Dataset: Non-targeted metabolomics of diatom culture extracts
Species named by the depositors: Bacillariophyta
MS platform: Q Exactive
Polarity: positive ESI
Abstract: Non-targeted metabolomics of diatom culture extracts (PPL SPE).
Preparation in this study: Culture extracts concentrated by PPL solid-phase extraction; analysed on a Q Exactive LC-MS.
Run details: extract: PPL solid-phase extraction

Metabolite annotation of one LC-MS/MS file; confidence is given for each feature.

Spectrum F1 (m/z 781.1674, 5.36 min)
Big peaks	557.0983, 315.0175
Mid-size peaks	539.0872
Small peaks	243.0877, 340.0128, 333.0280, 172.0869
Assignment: Unknown.

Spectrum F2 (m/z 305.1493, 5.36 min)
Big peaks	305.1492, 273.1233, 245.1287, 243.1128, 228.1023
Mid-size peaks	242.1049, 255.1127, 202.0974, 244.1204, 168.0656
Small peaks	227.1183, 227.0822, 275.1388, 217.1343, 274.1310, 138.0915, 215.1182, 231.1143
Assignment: C16H21N2O4+; most likely C16H20N2O4 as [M+H]+. No structure assigned. Estimated probability 0.83.
Peaks:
138.0915 = C8H12NO+
168.0656 = C8H10NO3+
215.1182 = C13H15N2O+ loss of C3H6O3
217.1343 = C13H17N2O+ loss of C3H4O3
227.0822 = C13H11N2O2+ loss of C3H10O2
227.1183 = C14H15N2O+ loss of C2H6O3
228.1023 = C14H14NO2+ loss of C2H7NO2
242.1049 = C14H14N2O2+•
243.1128 = C14H15N2O2+ loss of C2H6O2
244.1204 = C14H16N2O2+•
245.1287 = C14H17N2O2+ loss of C2H4O2
255.1127 = C15H15N2O2+ loss of CH6O2
273.1233 = C15H17N2O3+ loss of CH4O
274.1310 = C15H18N2O3+•
275.1388 = C15H19N2O3+ loss of CH2O
305.1492 = C16H21N2O4+ precursor

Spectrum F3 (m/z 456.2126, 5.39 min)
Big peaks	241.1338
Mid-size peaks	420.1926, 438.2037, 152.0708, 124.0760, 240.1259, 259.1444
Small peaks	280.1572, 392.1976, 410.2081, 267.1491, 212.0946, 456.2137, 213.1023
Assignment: Best ion formula, uncertain: C24H30N3O6+. Estimated probability 0.60.
Peaks:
124.0760 = C7H10NO+
152.0708 = C8H10NO2+
213.1023 = C13H13N2O+
240.1259 = C15H16N2O+•
241.1338 = C15H17N2O+
259.1444 = C15H19N2O2+
267.1491 = C17H19N2O+
280.1572 = C18H20N2O+•
392.1976 = C23H26N3O3+ loss of CH2O2 + H2O
410.2081 = C23H28N3O4+ loss of CH2O2
420.1926 = C24H26N3O4+ loss of 2 H2O
438.2037 = C24H28N3O5+ loss of H2O
456.2137 = C24H30N3O6+ precursor

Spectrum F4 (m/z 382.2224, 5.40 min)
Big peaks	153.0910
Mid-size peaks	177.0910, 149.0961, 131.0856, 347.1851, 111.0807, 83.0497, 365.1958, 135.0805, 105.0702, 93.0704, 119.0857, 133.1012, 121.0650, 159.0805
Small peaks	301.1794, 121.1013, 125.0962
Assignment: C20H32NO6+; most likely C20H28O6 as [M+NH4]+. No structure assigned. Estimated probability 1.00.
Peaks:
83.0497 = C5H7O+
93.0704 = C7H9+
105.0702 = C8H9+
111.0807 = C7H11O+
119.0857 = C9H11+
121.0650 = C8H9O+
125.0962 = C8H13O+
131.0856 = C10H11+
153.0910 = C9H13O2+
159.0805 = C11H11O+
177.0910 = C11H13O2+
301.1794 = C19H25O3+ loss of CH7NO3
347.1851 = C20H27O5+ loss of H2O + NH3
365.1958 = C20H29O6+ loss of NH3

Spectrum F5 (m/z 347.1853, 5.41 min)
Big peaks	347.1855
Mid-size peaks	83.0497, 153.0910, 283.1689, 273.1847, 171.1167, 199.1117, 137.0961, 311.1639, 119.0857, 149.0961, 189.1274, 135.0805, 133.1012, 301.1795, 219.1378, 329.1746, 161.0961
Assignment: Composition C20H27O5+; not identified further. Estimated probability 0.99.
Peaks:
83.0497 = C5H7O+
119.0857 = C9H11+
137.0961 = C9H13O+
153.0910 = C9H13O2+
161.0961 = C11H13O+
171.1167 = C13H15+
189.1274 = C13H17O+
199.1117 = C14H15O+
219.1378 = C14H19O2+
273.1847 = C18H25O2+ loss of C2H2O3
283.1689 = C19H23O2+ loss of CH2O2 + H2O
301.1795 = C19H25O3+ loss of CH2O2
311.1639 = C20H23O3+ loss of 2 H2O
329.1746 = C20H25O4+ loss of H2O
347.1855 = C20H27O5+ precursor

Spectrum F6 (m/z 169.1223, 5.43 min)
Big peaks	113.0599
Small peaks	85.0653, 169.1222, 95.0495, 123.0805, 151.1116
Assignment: Composition C10H17O2+; not identified further. Estimated probability 1.00.
Peaks:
85.0653 = C5H9O+ loss of C5H8O
95.0495 = C6H7O+ loss of C4H10O
113.0599 = C6H9O2+ loss of C4H8
151.1116 = C10H15O+ loss of H2O
169.1222 = C10H17O2+ precursor

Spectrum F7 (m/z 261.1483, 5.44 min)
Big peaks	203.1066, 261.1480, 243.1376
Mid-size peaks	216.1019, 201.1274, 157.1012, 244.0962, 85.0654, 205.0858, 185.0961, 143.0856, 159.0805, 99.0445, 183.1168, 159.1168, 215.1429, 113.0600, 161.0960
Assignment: Composition C16H21O3+; not identified further. Estimated probability 1.00.
Peaks:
85.0654 = C5H9O+
99.0445 = C5H7O2+
113.0600 = C6H9O2+
143.0856 = C11H11+
157.1012 = C12H13+
159.0805 = C11H11O+
159.1168 = C12H15+
161.0960 = C11H13O+
183.1168 = C14H15+ loss of C2H6O3
185.0961 = C13H13O+ loss of C3H8O2
201.1274 = C14H17O+ loss of C2H4O2
203.1066 = C13H15O2+ loss of C3H6O
205.0858 = C12H13O3+ loss of C4H8
215.1429 = C15H19O+ loss of CH2O2
243.1376 = C16H19O2+ loss of H2O
261.1480 = C16H21O3+ precursor

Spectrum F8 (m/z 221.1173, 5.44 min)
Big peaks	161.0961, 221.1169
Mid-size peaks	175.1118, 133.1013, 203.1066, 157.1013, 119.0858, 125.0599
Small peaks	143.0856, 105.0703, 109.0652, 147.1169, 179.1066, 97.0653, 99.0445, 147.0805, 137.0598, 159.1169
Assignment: Composition C13H17O3+; not identified further. Estimated probability 1.00.
Peaks:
97.0653 = C6H9O+
99.0445 = C5H7O2+
105.0703 = C8H9+
109.0652 = C7H9O+
119.0858 = C9H11+
125.0599 = C7H9O2+ loss of C6H8O
137.0598 = C8H9O2+ loss of C5H8O
143.0856 = C11H11+ loss of C2H6O3
147.0805 = C10H11O+ loss of C3H6O2
147.1169 = C11H15+ loss of C2H2O3
157.1013 = C12H13+ loss of CH2O2 + H2O
159.1169 = C12H15+ loss of CH2O3
161.0961 = C11H13O+ loss of C2H4O2
175.1118 = C12H15O+ loss of CH2O2
179.1066 = C11H15O2+ loss of C2H2O
203.1066 = C13H15O2+ loss of H2O
221.1169 = C13H17O3+ precursor

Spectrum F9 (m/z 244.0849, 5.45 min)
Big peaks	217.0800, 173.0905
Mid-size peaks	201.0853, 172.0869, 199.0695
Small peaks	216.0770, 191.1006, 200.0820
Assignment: Not annotated.

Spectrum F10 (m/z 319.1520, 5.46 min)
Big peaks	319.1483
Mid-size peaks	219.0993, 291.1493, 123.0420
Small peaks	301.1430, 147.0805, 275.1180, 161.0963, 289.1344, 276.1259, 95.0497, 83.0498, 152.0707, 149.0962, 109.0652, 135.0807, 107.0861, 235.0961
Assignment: Unassigned.

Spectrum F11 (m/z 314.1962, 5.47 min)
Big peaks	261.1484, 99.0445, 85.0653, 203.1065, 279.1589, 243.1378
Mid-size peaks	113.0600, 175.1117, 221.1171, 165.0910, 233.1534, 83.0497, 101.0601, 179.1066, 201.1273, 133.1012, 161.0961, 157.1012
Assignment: C16H28NO5+; most likely C16H24O5 as [M+NH4]+. No structure assigned. Estimated probability 0.99.
Peaks:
83.0497 = C5H7O+
85.0653 = C5H9O+
99.0445 = C5H7O2+
101.0601 = C5H9O2+
113.0600 = C6H9O2+
157.1012 = C12H13+
161.0961 = C11H13O+
165.0910 = C10H13O2+
179.1066 = C11H15O2+
201.1273 = C14H17O+
203.1065 = C13H15O2+
221.1171 = C13H17O3+ loss of C3H11NO2
233.1534 = C15H21O2+ loss of CH7NO3
243.1378 = C16H19O2+ loss of H9NO3
261.1484 = C16H21O3+ loss of 2 H2O + NH3
279.1589 = C16H23O4+ loss of H2O + NH3

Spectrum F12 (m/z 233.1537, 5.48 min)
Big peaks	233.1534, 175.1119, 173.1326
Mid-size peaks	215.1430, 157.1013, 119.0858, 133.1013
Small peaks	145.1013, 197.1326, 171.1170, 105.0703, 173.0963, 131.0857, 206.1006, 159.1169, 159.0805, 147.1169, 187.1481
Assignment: Composition C15H21O2+; not identified further. Estimated probability 1.00. Co-elutes with F11, which gives this ion as a fragment: possibly formed in the source.
Peaks:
105.0703 = C8H9+
119.0858 = C9H11+
131.0857 = C10H11+
147.1169 = C11H15+ loss of C4H6O2
157.1013 = C12H13+ loss of C3H8O2
159.0805 = C11H11O+ loss of C4H10O
159.1169 = C12H15+ loss of C3H6O2
171.1170 = C13H15+ loss of C2H6O2
173.0963 = C12H13O+ loss of C3H8O
173.1326 = C13H17+ loss of C2H4O2
175.1119 = C12H15O+ loss of C3H6O
187.1481 = C14H19+ loss of CH2O2
197.1326 = C15H17+ loss of 2 H2O
215.1430 = C15H19O+ loss of H2O
233.1534 = C15H21O2+ precursor

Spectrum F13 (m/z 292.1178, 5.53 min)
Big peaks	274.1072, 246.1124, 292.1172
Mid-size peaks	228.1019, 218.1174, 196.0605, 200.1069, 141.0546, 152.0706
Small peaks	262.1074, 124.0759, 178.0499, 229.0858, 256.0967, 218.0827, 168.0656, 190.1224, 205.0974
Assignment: C15H18NO5+; most likely C15H17NO5 as [M+H]+. No structure assigned. Estimated probability 0.85.
Peaks:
124.0759 = C7H10NO+
141.0546 = C7H9O3+
152.0706 = C8H10NO2+
168.0656 = C8H10NO3+
178.0499 = C9H8NO3+
190.1224 = C12H16NO+
196.0605 = C9H10NO4+ loss of C6H8O
200.1069 = C13H14NO+ loss of C2H4O4
218.1174 = C13H16NO2+ loss of C2H2O3
228.1019 = C14H14NO2+ loss of CH2O2 + H2O
229.0858 = C14H13O3+ loss of CH5NO2
246.1124 = C14H16NO3+ loss of CH2O2
256.0967 = C15H14NO3+ loss of 2 H2O
262.1074 = C14H16NO4+ loss of CH2O
274.1072 = C15H16NO4+ loss of H2O
292.1172 = C15H18NO5+ precursor

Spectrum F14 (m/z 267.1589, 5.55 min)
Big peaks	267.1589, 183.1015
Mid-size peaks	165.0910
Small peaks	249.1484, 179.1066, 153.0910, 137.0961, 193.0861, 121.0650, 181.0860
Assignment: Composition C15H23O4+; not identified further. Estimated probability 1.00.
Peaks:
121.0650 = C8H9O+
137.0961 = C9H13O+
153.0910 = C9H13O2+
165.0910 = C10H13O2+
179.1066 = C11H15O2+ loss of C4H8O2
181.0860 = C10H13O3+ loss of C5H10O
183.1015 = C10H15O3+ loss of C5H8O
193.0861 = C11H13O3+ loss of C4H10O
249.1484 = C15H21O3+ loss of H2O
267.1589 = C15H23O4+ precursor

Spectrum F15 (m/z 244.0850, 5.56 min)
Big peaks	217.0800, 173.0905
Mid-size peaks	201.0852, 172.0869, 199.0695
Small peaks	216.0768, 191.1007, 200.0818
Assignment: Unassigned.

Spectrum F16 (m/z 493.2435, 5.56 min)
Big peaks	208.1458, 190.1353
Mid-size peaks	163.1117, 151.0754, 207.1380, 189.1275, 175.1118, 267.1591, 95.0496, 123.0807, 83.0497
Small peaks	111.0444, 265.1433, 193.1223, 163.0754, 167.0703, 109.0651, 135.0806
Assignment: Composition C26H37O9+; not identified further. Estimated probability 0.92.
Peaks:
83.0497 = C5H7O+
95.0496 = C6H7O+
109.0651 = C7H9O+
111.0444 = C6H7O2+
151.0754 = C9H11O2+
163.0754 = C10H11O2+
163.1117 = C11H15O+
167.0703 = C9H11O3+
175.1118 = C12H15O+
189.1275 = C13H17O+
190.1353 = C13H18O+•
193.1223 = C12H17O2+
207.1380 = C13H19O2+
208.1458 = C13H20O2+•
265.1433 = C15H21O4+
267.1591 = C15H23O4+

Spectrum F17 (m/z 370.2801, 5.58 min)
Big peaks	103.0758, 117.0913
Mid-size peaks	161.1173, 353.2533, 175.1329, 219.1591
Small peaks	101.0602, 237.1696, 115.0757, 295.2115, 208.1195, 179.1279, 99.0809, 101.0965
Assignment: C17H40NO7+; most likely C17H36O7 as [M+NH4]+. No structure assigned. Estimated probability 0.98.
Chance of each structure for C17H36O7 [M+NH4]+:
CC(O)COC(C)COC(C)COC(C)COC(C)COCCO (in silico), p=7%
OCCCOCCCOCCCOCCCOCCOCCCO (in silico), p=3%
something else, p=90%
Peaks:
99.0809 = C6H11O+
101.0602 = C5H9O2+
101.0965 = C6H13O+
103.0758 = C5H11O2+
115.0757 = C6H11O2+
117.0913 = C6H13O2+
161.1173 = C8H17O3+
175.1329 = C9H19O3+
179.1279 = C8H19O4+
237.1696 = C11H25O5+
295.2115 = C14H31O6+ loss of C3H9NO
353.2533 = C17H37O7+ loss of NH3

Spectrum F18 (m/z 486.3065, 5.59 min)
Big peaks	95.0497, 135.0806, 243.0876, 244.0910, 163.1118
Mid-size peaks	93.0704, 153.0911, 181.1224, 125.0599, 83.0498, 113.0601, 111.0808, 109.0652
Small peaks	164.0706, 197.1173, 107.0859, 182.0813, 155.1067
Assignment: Composition C25H44NO8+; not identified further. Estimated probability 0.98.
Peaks:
83.0498 = C5H7O+
93.0704 = C7H9+
95.0497 = C6H7O+
107.0859 = C8H11+
109.0652 = C7H9O+
111.0808 = C7H11O+
113.0601 = C6H9O2+
125.0599 = C7H9O2+
153.0911 = C9H13O2+
155.1067 = C9H15O2+
163.1118 = C11H15O+
164.0706 = C9H10NO2+
181.1224 = C11H17O2+
182.0813 = C9H12NO3+
197.1173 = C11H17O3+

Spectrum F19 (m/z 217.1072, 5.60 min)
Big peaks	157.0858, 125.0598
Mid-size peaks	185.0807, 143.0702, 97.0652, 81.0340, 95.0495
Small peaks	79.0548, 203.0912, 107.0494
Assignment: C10H17O5+; most likely C10H16O5 as [M+H]+. No structure assigned. Estimated probability 0.97.
Peaks:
79.0548 = C6H7+
81.0340 = C5H5O+
95.0495 = C6H7O+
97.0652 = C6H9O+
107.0494 = C7H7O+
125.0598 = C7H9O2+ loss of C3H8O3
143.0702 = C7H11O3+ loss of C3H6O2
157.0858 = C8H13O3+ loss of C2H4O2
185.0807 = C9H13O4+ loss of CH4O
203.0912 = C9H15O5+ loss of CH2

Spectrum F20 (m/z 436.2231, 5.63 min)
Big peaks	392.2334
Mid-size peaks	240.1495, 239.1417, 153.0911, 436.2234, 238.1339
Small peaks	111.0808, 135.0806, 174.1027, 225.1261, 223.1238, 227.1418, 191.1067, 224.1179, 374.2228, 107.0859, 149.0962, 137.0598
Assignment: Formula only (level 4): C25H29N3O4, [M+H]+.
Peaks:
107.0859 = C8H11+
111.0808 = C7H11O+
137.0598 = C8H9O2+
153.0911 = C9H13O2+
174.1027 = C10H12N3+
191.1067 = C12H15O2+
223.1238 = C15H15N2+
224.1179 = C14H14N3+
225.1261 = C14H15N3+•
238.1339 = C15H16N3+
239.1417 = C15H17N3+•
240.1495 = C15H18N3+
374.2228 = C24H28N3O+ loss of CH2O3
392.2334 = C24H30N3O2+ loss of CO2
436.2234 = C25H30N3O4+ precursor
